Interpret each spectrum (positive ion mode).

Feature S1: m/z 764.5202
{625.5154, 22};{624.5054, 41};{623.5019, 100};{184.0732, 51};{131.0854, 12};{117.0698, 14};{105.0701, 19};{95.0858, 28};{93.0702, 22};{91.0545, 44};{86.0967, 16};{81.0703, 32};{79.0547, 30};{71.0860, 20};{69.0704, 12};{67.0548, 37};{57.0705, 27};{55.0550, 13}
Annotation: The ion is C41H76NNaO8P+. Likely class: Glycerophospholipids. This ion alone may not settle the call. Estimated probability 0.98. RT 4.0 min.
Peak formulas, by exact mass: m/z 55.0550 C4H7+ | m/z 57.0705 C4H9+ | m/z 67.0548 C5H7+ | m/z 69.0704 C5H9+ | m/z 71.0860 C5H11+ | m/z 79.0547 C6H7+ | m/z 81.0703 C6H9+ | m/z 86.0967 C5H12N+ | m/z 91.0545 C7H7+ | m/z 93.0702 C7H9+ | m/z 95.0858 C7H11+ | m/z 105.0701 C8H9+ | m/z 117.0698 C9H9+ | m/z 131.0854 C10H11+ | m/z 623.5019 C39H68NaO4+

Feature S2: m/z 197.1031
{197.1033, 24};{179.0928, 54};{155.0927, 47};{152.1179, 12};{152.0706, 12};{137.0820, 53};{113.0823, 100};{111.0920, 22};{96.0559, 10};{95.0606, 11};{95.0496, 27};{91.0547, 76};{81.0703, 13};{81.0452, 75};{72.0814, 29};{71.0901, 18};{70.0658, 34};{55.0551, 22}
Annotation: Ion formula probably C8H13N4O2+. Estimated probability 0.69. RT 4.0 min.
Peak formulas, by exact mass: m/z 55.0551 C4H7+ | m/z 70.0658 C4H8N+ | m/z 72.0814 C4H10N+ | m/z 81.0452 C4H5N2+ | m/z 81.0703 C6H9+ | m/z 95.0496 C6H7O+ | m/z 95.0606 C5H7N2+ | m/z 111.0920 C6H11N2+ (C2H2N2O2 lost) | m/z 113.0823 C4H9N4+ (C4H4O2 lost) | m/z 137.0820 C6H9N4+ (C2H4O2 lost) | m/z 155.0927 C6H11N4O+ (C2H2O lost) | m/z 179.0928 C8H11N4O+ (H2O lost) | m/z 197.1033 precursor

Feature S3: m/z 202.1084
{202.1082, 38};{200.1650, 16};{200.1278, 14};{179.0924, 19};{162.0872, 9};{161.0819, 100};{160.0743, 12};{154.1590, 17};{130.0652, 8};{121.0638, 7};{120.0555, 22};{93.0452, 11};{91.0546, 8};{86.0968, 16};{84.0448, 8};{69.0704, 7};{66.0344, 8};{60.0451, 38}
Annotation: The ion is C10H12N5+. Estimated probability 0.97. RT 4.3 min.
Peak formulas, by exact mass: m/z 66.0344 C4H4N+ | m/z 69.0704 C5H9+ | m/z 91.0546 C7H7+ | m/z 93.0452 C5H5N2+ | m/z 120.0555 C6H6N3+ (C4H6N2 lost) | m/z 160.0743 C8H8N4+• | m/z 161.0819 C8H9N4+ (C2H3N lost) | m/z 202.1082 precursor

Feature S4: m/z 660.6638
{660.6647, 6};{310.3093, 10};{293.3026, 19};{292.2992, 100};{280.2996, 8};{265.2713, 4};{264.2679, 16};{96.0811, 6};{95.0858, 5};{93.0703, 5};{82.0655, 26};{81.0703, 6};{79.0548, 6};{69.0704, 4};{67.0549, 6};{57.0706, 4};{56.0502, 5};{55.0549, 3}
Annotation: The ion is C44H86NO2+. Estimated probability 0.99. RT 4.9 min.
Peak formulas, by exact mass: m/z 56.0502 C3H6N+ | m/z 57.0706 C4H9+ | m/z 67.0549 C5H7+ | m/z 79.0548 C6H7+ | m/z 81.0703 C6H9+ | m/z 82.0655 C5H8N+ | m/z 93.0703 C7H9+ | m/z 95.0858 C7H11+ | m/z 96.0811 C6H10N+ | m/z 264.2679 C18H34N+ | m/z 280.2996 C19H38N+ | m/z 292.2992 C20H38N+ | m/z 660.6647 precursor

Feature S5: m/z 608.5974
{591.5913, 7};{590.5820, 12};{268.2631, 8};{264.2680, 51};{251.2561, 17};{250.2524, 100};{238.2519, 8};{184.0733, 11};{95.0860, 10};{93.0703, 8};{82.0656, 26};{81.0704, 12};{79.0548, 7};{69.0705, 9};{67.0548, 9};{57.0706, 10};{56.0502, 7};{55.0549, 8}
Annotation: Ion C39H78NO3+, likely [M+H]+ of C39H77NO3; structure open. Estimated probability 0.98. RT 5.0 min.
Peak formulas, by exact mass: m/z 55.0549 C4H7+ | m/z 56.0502 C3H6N+ | m/z 57.0706 C4H9+ | m/z 67.0548 C5H7+ | m/z 69.0705 C5H9+ | m/z 79.0548 C6H7+ | m/z 81.0704 C6H9+ | m/z 82.0656 C5H8N+ | m/z 93.0703 C7H9+ | m/z 95.0860 C7H11+ | m/z 250.2524 C17H32N+ | m/z 264.2680 C18H34N+ | m/z 268.2631 C17H34NO+

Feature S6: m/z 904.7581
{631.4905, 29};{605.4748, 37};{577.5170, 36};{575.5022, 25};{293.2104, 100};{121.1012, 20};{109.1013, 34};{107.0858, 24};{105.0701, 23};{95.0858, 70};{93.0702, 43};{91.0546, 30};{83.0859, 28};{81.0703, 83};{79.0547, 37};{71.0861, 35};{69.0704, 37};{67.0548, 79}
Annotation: Ion formula probably C55H102NO8+. RT 5.2 min.
Peak formulas, by exact mass: m/z 67.0548 C5H7+ | m/z 69.0704 C5H9+ | m/z 71.0861 C5H11+ | m/z 79.0547 C6H7+ | m/z 81.0703 C6H9+ | m/z 83.0859 C6H11+ | m/z 91.0546 C7H7+ | m/z 93.0702 C7H9+ | m/z 95.0858 C7H11+ | m/z 105.0701 C8H9+ | m/z 107.0858 C8H11+ | m/z 109.1013 C8H13+ | m/z 121.1012 C9H13+ | m/z 293.2104 C18H29O3+ | m/z 575.5022 C37H67O4+

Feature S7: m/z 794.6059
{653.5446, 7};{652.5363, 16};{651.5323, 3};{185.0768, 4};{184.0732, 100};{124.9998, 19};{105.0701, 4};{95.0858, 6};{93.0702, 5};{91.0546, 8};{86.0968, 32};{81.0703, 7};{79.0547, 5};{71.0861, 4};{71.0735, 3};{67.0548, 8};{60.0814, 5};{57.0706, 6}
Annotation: [M+H]+ of PC O-38:5, C46H84NO7P. Estimated probability 0.94. RT 5.5 min.
Peak formulas, by exact mass: m/z 57.0706 C4H9+ | m/z 60.0814 C3H10N+ | m/z 67.0548 C5H7+ | m/z 71.0861 C5H11+ | m/z 79.0547 C6H7+ | m/z 81.0703 C6H9+ | m/z 86.0968 C5H12N+ | m/z 91.0546 C7H7+ | m/z 93.0702 C7H9+ | m/z 95.0858 C7H11+ | m/z 124.9998 C2H6O4P+ | m/z 184.0732 C5H15NO4P+

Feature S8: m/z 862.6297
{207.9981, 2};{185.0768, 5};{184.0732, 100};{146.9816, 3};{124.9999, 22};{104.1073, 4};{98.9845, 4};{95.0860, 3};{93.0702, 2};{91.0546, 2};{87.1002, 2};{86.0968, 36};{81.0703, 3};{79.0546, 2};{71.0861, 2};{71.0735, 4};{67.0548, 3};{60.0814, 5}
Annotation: Ion C50H89NO8P+, likely [M+H]+ of C50H88NO8P; structure open. Estimated probability 0.92. RT 5.6 min.
Peak formulas, by exact mass: m/z 60.0814 C3H10N+ | m/z 86.0968 C5H12N+ | m/z 98.9845 H4O4P+ | m/z 124.9999 C2H6O4P+ | m/z 184.0732 C5H15NO4P+

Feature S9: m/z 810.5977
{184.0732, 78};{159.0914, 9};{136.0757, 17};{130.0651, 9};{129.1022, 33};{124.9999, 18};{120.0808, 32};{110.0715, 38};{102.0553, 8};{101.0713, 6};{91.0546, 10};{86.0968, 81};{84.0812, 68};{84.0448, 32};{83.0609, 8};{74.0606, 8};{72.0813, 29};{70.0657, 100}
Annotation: [M+H]+ of PC 38:4, C46H84NO8P. Estimated probability 0.93. RT 5.9 min.
Peak formulas, by exact mass: m/z 70.0657 C4H8N+ | m/z 72.0813 C4H10N+ | m/z 74.0606 C3H8NO+ | m/z 84.0448 C4H6NO+ | m/z 84.0812 C5H10N+ | m/z 86.0968 C5H12N+ | m/z 91.0546 C7H7+ | m/z 102.0553 C4H8NO2+ | m/z 120.0808 C8H10N+ | m/z 124.9999 C2H6O4P+ | m/z 130.0651 C9H8N+ | m/z 136.0757 C8H10NO+ | m/z 184.0732 C5H15NO4P+

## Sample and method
Source: Mus musculus
Mass spectrometer: Q Exactive Plus
Study design: Mice infected with Trypanosoma cruzi were treated with carnitine, benznidazole or vehicle, and compared with uninfected mice. Liver and oesophagus metabolomes were profiled at day 17 after infection to test how carnitine supplementation alters infection-induced metabolic changes.
Material: liver
Time: 17 days after infection
Treatment: infected, carnitine
Health: acute Chagas disease
Method: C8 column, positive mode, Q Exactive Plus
Strain: C3H/HeJ
Dataset: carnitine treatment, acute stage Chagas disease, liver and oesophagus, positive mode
